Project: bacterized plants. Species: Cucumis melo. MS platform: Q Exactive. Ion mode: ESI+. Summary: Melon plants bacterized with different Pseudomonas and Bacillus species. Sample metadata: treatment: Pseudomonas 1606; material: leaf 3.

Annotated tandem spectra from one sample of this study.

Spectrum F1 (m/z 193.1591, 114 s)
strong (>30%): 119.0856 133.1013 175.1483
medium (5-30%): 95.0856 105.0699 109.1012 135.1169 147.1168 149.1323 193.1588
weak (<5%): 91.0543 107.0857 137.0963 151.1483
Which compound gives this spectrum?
The ion is C13H21O+. Confidence 1.00.
Peak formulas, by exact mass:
- 95.0856: C7H11+ (C6H10O lost)
- 105.0699: C8H9+ (C5H12O lost)
- 109.1012: C8H13+ (C5H8O lost)
- 119.0856: C9H11+ (C4H10O lost)
- 133.1013: C10H13+ (C3H8O lost)
- 135.1169: C10H15+ (C3H6O lost)
- 137.0963: C9H13O+ (C4H8 lost)
- 147.1168: C11H15+ (C2H6O lost)
- 149.1323: C11H17+ (C2H4O lost)
- 175.1483: C13H19+ (H2O lost)
- 193.1588: C13H21O+ (precursor)

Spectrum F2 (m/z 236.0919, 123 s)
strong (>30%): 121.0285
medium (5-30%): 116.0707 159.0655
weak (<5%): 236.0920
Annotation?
C12H14NO4+; most likely C12H13NO4 as [M+H]+. No structure assigned. Confidence 0.98.
Peak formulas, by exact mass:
- 116.0707: C5H10NO2+
- 121.0285: C7H5O2+
- 159.0655: C7H11O4+ (C5H3N lost)
- 236.0920: C12H14NO4+ (precursor)

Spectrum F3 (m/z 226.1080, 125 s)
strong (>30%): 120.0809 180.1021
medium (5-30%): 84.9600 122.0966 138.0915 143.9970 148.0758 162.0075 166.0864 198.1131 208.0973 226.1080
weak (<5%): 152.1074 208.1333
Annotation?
C11H16NO4+; most likely C11H15NO4 as [M+H]+. No structure assigned. Confidence 0.96.
Peak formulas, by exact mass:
- 120.0809: C8H10N+
- 122.0966: C8H12N+
- 138.0915: C8H12NO+ (C3H4O3 lost)
- 148.0758: C9H10NO+ (C2H6O3 lost)
- 166.0864: C9H12NO2+ (C2H4O2 lost)
- 180.1021: C10H14NO2+ (CH2O2 lost)
- 198.1131: C10H16NO3+ (CO lost)
- 208.0973: C11H14NO3+ (H2O lost)
- 226.1080: C11H16NO4+ (precursor)

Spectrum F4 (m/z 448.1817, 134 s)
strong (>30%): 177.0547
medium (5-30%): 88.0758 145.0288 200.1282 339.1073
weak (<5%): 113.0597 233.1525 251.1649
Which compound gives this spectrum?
The ion is C19H30NO11+. Confidence 0.99.
Peak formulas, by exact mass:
- 113.0597: C6H9O2+
- 145.0288: C9H5O2+
- 177.0547: C10H9O3+
- 200.1282: C10H18NO3+
- 251.1649: C15H23O3+
- 339.1073: C16H19O8+

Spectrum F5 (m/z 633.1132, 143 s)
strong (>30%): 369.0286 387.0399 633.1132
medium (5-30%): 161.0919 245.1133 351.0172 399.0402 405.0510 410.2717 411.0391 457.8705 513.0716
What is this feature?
No confident match or formula.

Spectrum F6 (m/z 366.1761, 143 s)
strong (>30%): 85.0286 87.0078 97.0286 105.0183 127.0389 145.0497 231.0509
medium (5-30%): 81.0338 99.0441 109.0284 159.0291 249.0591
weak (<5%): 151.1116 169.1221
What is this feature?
C15H28NO9+; most likely C15H24O9 as [M+NH4]+. No structure assigned. Confidence 0.98.
Possible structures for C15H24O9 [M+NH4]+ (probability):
- CCC=CCCOC1OC(COC(=O)CC(=O)O)C(O)C(O)C1O 0.43
- other 0.57
Peak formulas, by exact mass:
- 81.0338: C5H5O+
- 85.0286: C4H5O2+
- 87.0078: C3H3O3+
- 97.0286: C5H5O2+
- 99.0441: C5H7O2+
- 105.0183: C3H5O4+
- 109.0284: C6H5O2+
- 127.0389: C6H7O3+
- 145.0497: C6H9O4+
- 151.1116: C10H15O+
- 159.0291: C6H7O5+
- 169.1221: C10H17O2+

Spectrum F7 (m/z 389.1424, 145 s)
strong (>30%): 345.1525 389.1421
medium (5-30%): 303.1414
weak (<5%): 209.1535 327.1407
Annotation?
C15H26NaO10+; most likely C15H26O10 as [M+Na]+. No structure assigned. Likely class: Fatty Acyls. Confidence 0.99.
Peak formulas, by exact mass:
- 303.1414: C12H24NaO7+ (C3H2O3 lost)
- 345.1525: C14H26NaO8+ (CO2 lost)
- 389.1421: C15H26NaO10+ (precursor)

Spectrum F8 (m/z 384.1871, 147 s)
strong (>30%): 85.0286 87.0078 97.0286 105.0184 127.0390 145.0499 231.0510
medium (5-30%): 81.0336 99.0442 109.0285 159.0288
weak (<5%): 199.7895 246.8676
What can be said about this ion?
C15H30NO10+; most likely C15H26O10 as [M+NH4]+. No structure assigned. Confidence 1.00.
Possible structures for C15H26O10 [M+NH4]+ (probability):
- CCCCOCCOC1OC(COC(=O)CC(=O)O)C(O)C(O)C1O (in silico) 0.19
- other 0.81
Peak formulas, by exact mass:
- 81.0336: C5H5O+
- 85.0286: C4H5O2+
- 87.0078: C3H3O3+
- 97.0286: C5H5O2+
- 99.0442: C5H7O2+
- 105.0184: C3H5O4+
- 109.0285: C6H5O2+
- 127.0390: C6H7O3+
- 145.0499: C6H9O4+
- 159.0288: C6H7O5+

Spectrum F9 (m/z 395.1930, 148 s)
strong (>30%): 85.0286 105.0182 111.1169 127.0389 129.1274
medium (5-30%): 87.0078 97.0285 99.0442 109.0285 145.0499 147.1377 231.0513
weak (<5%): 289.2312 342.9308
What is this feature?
C17H31O10+; most likely C17H30O10 as [M+H]+. No structure assigned. Likely class: Fatty Acyls. Confidence 0.97.
Peak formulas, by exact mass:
- 85.0286: C4H5O2+
- 87.0078: C3H3O3+
- 97.0285: C5H5O2+
- 99.0442: C5H7O2+
- 105.0182: C3H5O4+
- 109.0285: C6H5O2+
- 111.1169: C8H15+
- 127.0389: C6H7O3+
- 129.1274: C8H17O+
- 145.0499: C6H9O4+
- 147.1377: C8H19O2+

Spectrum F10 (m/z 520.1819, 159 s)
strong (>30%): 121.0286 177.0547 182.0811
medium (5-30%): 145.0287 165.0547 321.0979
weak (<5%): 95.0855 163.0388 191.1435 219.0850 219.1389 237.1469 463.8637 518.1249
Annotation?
The ion is C25H30NO11+. Likely class: Cinnamic acids and derivatives. Confidence 0.99.
Peak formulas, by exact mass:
- 121.0286: C7H5O2+
- 145.0287: C9H5O2+
- 163.0388: C9H7O3+
- 165.0547: C9H9O3+
- 177.0547: C10H9O3+
- 182.0811: C9H12NO3+
- 191.1435: C13H19O+
- 321.0979: C16H17O7+

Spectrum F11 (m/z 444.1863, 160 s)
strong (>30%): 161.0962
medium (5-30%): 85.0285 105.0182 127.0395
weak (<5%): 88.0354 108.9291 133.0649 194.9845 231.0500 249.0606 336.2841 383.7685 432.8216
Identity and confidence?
C20H30NO10+; most likely C20H26O10 as [M+NH4]+. No structure assigned. Confidence 0.93.
Peak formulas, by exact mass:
- 85.0285: C4H5O2+
- 105.0182: C3H5O4+
- 127.0395: C6H7O3+
- 161.0962: C11H13O+

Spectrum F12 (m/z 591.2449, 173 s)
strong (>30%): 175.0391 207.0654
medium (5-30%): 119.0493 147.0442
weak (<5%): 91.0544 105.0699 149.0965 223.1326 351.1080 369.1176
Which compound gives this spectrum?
The ion is C30H39O12+. Confidence 1.00.
Peak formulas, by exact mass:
- 119.0493: C8H7O+
- 147.0442: C9H7O2+
- 175.0391: C10H7O3+
- 207.0654: C11H11O4+
- 223.1326: C13H19O3+
- 351.1080: C17H19O8+

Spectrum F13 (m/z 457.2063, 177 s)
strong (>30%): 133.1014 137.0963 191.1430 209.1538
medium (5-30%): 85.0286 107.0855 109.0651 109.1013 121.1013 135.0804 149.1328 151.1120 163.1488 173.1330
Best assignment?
The ion is C22H33O10+. Confidence 1.00.
Peak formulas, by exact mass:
- 85.0286: C4H5O2+
- 107.0855: C8H11+
- 109.0651: C7H9O+
- 109.1013: C8H13+
- 121.1013: C9H13+
- 133.1014: C10H13+
- 135.0804: C9H11O+
- 137.0963: C9H13O+
- 149.1328: C11H17+
- 151.1120: C10H15O+
- 163.1488: C12H19+
- 173.1330: C13H17+
- 191.1430: C13H19O+
- 209.1538: C13H21O2+

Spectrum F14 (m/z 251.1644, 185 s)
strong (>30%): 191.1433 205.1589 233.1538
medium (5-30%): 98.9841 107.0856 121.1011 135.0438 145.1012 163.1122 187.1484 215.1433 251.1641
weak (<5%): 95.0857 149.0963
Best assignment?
Level 3: related to the [M+H]+ ion of Terrecyclic Acid, C=C1C(=O)CC2C3CCC(C(=O)O)C12CC3(C)C, with +H2 (+2.0157 Da). Formula C15H22O3, [M+H]+. Treat the relationship as a lead only.
Peak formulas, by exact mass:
- 95.0857: C7H11+
- 107.0856: C8H11+
- 121.1011: C9H13+
- 145.1012: C11H13+
- 149.0963: C10H13O+
- 163.1122: C11H15O+ (C4H8O2 lost)
- 187.1484: C14H19+ (CH2O2 + H2O lost)
- 191.1433: C13H19O+ (C2H4O2 lost)
- 205.1589: C14H21O+ (CH2O2 lost)
- 215.1433: C15H19O+ (2 H2O lost)
- 233.1538: C15H21O2+ (H2O lost)
- 251.1641: C15H23O3+ (precursor)

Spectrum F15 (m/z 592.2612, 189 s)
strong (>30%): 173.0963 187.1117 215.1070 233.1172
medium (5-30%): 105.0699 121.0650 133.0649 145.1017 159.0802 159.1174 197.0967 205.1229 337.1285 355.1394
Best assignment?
The ion is C26H42NO14+. Confidence 0.95.
Peak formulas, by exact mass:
- 105.0699: C8H9+
- 121.0650: C8H9O+
- 133.0649: C9H9O+
- 145.1017: C11H13+
- 159.0802: C11H11O+
- 159.1174: C12H15+
- 173.0963: C12H13O+
- 187.1117: C13H15O+
- 197.0967: C14H13O+
- 205.1229: C13H17O2+
- 215.1070: C14H15O2+
- 233.1172: C14H17O3+
- 337.1285: C17H21O7+
- 355.1394: C17H23O8+

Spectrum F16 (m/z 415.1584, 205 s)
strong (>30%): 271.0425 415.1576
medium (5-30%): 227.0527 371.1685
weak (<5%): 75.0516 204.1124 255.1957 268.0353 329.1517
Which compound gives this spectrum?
C17H28NaO10+; most likely C17H28O10 as [M+Na]+. No structure assigned. Confidence 0.92.
Possible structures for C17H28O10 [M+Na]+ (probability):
- CCCCCCCC(=O)OC1OC(COC(=O)CC(=O)O)C(O)C(O)C1O (in silico) 0.19
- other 0.81
Peak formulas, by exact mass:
- 227.0527: C8H12NaO6+
- 271.0425: C9H12NaO8+
- 371.1685: C16H28NaO8+ (CO2 lost)
- 415.1576: C17H28NaO10+ (precursor)

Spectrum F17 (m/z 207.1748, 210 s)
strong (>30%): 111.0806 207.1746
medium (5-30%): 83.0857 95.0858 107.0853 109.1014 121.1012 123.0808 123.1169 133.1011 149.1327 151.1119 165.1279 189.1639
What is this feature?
The ion is C14H23O+. Confidence 1.00.
Possible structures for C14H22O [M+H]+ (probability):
- CC(=O)C(C)=CC1C(C)=CCCC1(C)C 0.08
- alpha-Irone, CC(=O)C=CC1C(C)=CCC(C)C1(C)C 0.05
- other 0.87
Peak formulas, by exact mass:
- 83.0857: C6H11+
- 95.0858: C7H11+
- 107.0853: C8H11+
- 109.1014: C8H13+ (C6H10O lost)
- 111.0806: C7H11O+ (C7H12 lost)
- 121.1012: C9H13+ (C5H10O lost)
- 123.0808: C8H11O+ (C6H12 lost)
- 123.1169: C9H15+ (C5H8O lost)
- 133.1011: C10H13+ (C4H10O lost)
- 149.1327: C11H17+ (C3H6O lost)
- 151.1119: C10H15O+ (C4H8 lost)
- 165.1279: C11H17O+ (C3H6 lost)
- 189.1639: C14H21+ (H2O lost)
- 207.1746: C14H23O+ (precursor)

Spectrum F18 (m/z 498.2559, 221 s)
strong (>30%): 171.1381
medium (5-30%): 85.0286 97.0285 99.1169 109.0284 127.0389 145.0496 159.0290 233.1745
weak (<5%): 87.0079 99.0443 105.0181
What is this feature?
C21H40NO12+; most likely C21H36O12 as [M+NH4]+. No structure assigned. Confidence 0.98.
Peak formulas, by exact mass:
- 85.0286: C4H5O2+
- 97.0285: C5H5O2+
- 99.1169: C7H15+
- 109.0284: C6H5O2+
- 127.0389: C6H7O3+
- 145.0496: C6H9O4+
- 159.0290: C6H7O5+
- 171.1381: C10H19O2+
- 233.1745: C12H25O4+

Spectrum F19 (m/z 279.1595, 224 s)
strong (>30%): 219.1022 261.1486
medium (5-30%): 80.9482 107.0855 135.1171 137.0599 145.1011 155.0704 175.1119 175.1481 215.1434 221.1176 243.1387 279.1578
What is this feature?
C16H23O4+; most likely C16H22O4 as [M+H]+. No structure assigned. Confidence 0.98.
Peak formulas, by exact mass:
- 107.0855: C8H11+
- 135.1171: C10H15+
- 137.0599: C8H9O2+
- 145.1011: C11H13+
- 155.0704: C8H11O3+
- 175.1119: C12H15O+
- 175.1481: C13H19+
- 215.1434: C15H19O+ (CH2O2 + H2O lost)
- 219.1022: C13H15O3+ (C3H8O lost)
- 221.1176: C13H17O3+ (C3H6O lost)
- 243.1387: C16H19O2+ (2 H2O lost)
- 261.1486: C16H21O3+ (H2O lost)
- 279.1578: C16H23O4+ (precursor)

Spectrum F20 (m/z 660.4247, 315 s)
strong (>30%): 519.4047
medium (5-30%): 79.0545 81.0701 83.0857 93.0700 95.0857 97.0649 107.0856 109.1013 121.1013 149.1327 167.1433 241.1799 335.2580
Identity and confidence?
The ion is C34H63NO9P+. Confidence 0.92.
Peak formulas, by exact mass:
- 79.0545: C6H7+
- 81.0701: C6H9+
- 83.0857: C6H11+
- 93.0700: C7H9+
- 95.0857: C7H11+
- 97.0649: C6H9O+
- 107.0856: C8H11+
- 109.1013: C8H13+
- 121.1013: C9H13+
- 149.1327: C11H17+
- 167.1433: C11H19O+
- 241.1799: C14H25O3+
- 335.2580: C21H35O3+
- 519.4047: C32H55O5+
